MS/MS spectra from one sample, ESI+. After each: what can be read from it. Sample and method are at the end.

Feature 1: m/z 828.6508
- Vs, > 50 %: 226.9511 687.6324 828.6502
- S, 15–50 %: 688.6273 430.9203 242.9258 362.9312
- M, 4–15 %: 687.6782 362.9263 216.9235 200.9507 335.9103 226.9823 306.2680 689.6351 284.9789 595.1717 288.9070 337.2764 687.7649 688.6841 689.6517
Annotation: Level 3: PE 42:2 | C47H90NO8P | [M+H]+. Retention time: 5.9 min.
Annotated peaks: 828.6502 C47H91NO8P+ (precursor) | 688.6273 C44H82NO4+ | 687.6324 C45H83O4+

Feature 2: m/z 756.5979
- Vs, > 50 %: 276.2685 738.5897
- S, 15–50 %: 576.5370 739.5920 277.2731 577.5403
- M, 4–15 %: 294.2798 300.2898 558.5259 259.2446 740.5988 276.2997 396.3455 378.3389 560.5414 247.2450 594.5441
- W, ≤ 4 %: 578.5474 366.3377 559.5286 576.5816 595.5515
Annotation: Likely formula C43H81NO9 ([M+H]+, ion C43H82NO9+). Likely class: Sphingolipids. (p = 0.98). Retention time: 2.1 min.
Annotated peaks: 738.5897 C43H80NO8+ | 594.5441 C37H72NO4+ | 576.5370 C37H70NO3+ | 560.5414 C37H70NO2+ | 558.5259 C37H68NO2+ | 396.3455 C24H46NO3+ | 378.3389 C24H44NO2+ | 300.2898 C18H38NO2+ | 294.2798 C19H36NO+ | 276.2685 C19H34N+ | 259.2446 C19H31+ | 247.2450 C18H31+

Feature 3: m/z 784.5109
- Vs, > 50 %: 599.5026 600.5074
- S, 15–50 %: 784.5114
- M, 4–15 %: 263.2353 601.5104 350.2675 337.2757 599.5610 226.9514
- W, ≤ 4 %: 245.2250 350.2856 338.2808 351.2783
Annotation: Likely formula C42H74NO10P ([M+H]+, ion C42H75NO10P+). Likely class: Glycerophospholipids. (p = 0.95). Retention time: 1.6 min.
Annotated peaks: 784.5114 C42H75NO10P+ (precursor) | 600.5074 C35H71NO4P+ | 350.2675 C21H36NO3+ | 337.2757 C21H37O3+ | 263.2353 C18H31O+

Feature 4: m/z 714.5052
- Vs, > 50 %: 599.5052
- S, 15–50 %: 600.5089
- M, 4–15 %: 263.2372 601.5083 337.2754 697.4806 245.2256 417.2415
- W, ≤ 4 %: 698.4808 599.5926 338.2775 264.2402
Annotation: Ion formula C39H73NO8P+; adduct and structure open. Likely class: Glycerophospholipids. (p = 0.93). Retention time: 1.7 min.
Annotated peaks: 697.4806 C39H70O8P+ | 417.2415 C21H38O6P+ | 337.2754 C21H37O3+ | 263.2372 C18H31O+ | 245.2256 C18H29+

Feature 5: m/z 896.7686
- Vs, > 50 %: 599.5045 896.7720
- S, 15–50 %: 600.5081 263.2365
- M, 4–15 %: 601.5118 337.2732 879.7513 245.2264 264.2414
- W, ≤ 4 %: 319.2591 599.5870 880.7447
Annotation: Level 3: C57H98O6 | [M+NH4]+ | TG 54:6 or isomer. (triacylglycerol). Retention time: 12.8 min.
Annotated peaks: 896.7720 C57H102NO6+ (precursor) | 880.7447 C56H98NO6+ | 599.5045 C39H67O4+ | 337.2732 C21H37O3+ | 263.2365 C18H31O+ | 245.2264 C18H29+

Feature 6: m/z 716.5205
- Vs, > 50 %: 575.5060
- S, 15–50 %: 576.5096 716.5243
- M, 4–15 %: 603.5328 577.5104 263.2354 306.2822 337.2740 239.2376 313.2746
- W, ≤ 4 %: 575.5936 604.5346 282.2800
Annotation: Likely formula C39H74NO8P ([M+H]+, ion C39H75NO8P+). Likely class: Glycerophospholipids. (p = 0.97). Retention time: 2.3 min.
Annotated peaks: 716.5243 C39H75NO8P+ (precursor) | 575.5060 C37H67O4+ | 337.2740 C21H37O3+ | 313.2746 C19H37O3+ | 306.2822 C20H36NO+ | 263.2354 C18H31O+ | 239.2376 C16H31O+

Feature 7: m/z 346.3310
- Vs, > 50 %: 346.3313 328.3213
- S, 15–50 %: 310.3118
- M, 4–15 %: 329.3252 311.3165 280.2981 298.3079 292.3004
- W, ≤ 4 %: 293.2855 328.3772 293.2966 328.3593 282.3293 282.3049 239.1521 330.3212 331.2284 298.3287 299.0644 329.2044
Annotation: Likely formula C20H43NO3 ([M+H]+, ion C20H44NO3+). (p = 0.95). Retention time: 0.9 min.
Annotated peaks: 346.3313 C20H44NO3+ (precursor) | 328.3213 C20H42NO2+ | 310.3118 C20H40NO+ | 298.3079 C19H40NO+ | 293.2855 C20H37O+ | 292.3004 C20H38N+ | 280.2981 C19H38N+

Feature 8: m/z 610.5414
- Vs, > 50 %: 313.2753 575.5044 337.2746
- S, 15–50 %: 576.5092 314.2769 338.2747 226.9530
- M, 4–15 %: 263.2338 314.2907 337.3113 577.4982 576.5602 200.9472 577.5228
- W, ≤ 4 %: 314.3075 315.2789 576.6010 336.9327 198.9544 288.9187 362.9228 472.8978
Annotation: Likely formula C37H68O5 ([M+NH4]+, ion C37H72NO5+). (p = 0.96). Retention time: 3.6 min.
Annotated peaks: 575.5044 C37H67O4+ | 337.3113 C22H41O2+ | 337.2746 C21H37O3+ | 313.2753 C19H37O3+

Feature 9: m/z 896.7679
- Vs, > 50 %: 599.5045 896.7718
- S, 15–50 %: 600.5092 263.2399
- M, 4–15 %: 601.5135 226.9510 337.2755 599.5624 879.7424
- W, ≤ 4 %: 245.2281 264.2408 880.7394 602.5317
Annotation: C57H98O6, [M+NH4]+: TG 54:6 or an isomer (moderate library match). Retention time: 12.8 min.
Annotated peaks: 896.7718 C57H102NO6+ (precursor) | 879.7424 C57H99O6+ | 599.5045 C39H67O4+ | 337.2755 C21H37O3+ | 263.2399 C18H31O+ | 245.2281 C18H29+

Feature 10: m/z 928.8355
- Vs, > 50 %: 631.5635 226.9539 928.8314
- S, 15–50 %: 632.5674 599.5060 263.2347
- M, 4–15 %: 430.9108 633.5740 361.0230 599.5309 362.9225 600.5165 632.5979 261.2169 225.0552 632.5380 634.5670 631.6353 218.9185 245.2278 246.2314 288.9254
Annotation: Ion formula C59H110NO6+; adduct and structure open. Likely class: Glycerolipids. (p = 0.94). Retention time: 16.1 min.
Annotated peaks: 928.8314 C59H110NO6+ (precursor) | 632.5979 C41H78NO3+ | 631.6353 C43H83O2+ | 631.5635 C41H75O4+ | 600.5165 C35H70NO6+ | 599.5309 C36H71O6+ | 599.5060 C39H67O4+ | 263.2347 C18H31O+ | 245.2278 C18H29+ | 225.0552 C14H9O3+

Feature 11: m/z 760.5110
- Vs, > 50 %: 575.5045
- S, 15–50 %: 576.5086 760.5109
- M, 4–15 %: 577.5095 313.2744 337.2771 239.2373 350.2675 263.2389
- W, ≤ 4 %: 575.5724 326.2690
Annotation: C40H74NO10P, seen as [M+H]+: PS 16:0_18:2. Retention time: 1.7 min.
Annotated peaks: 760.5109 C40H75NO10P+ (precursor) | 575.5045 C37H67O4+ | 350.2675 C21H36NO3+ | 326.2690 C19H36NO3+ | 313.2744 C19H37O3+ | 263.2389 C18H31O+ | 239.2373 C16H31O+

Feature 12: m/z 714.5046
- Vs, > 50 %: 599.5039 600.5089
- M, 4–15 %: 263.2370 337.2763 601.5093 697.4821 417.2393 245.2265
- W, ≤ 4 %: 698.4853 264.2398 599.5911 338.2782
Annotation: Ion formula C39H73NO8P+; adduct and structure open. (p = 0.93). Retention time: 1.6 min.
Annotated peaks: 697.4821 C39H70O8P+ | 600.5089 C35H71NO4P+ | 417.2393 C21H38O6P+ | 337.2763 C21H37O3+ | 263.2370 C18H31O+ | 245.2265 C18H29+
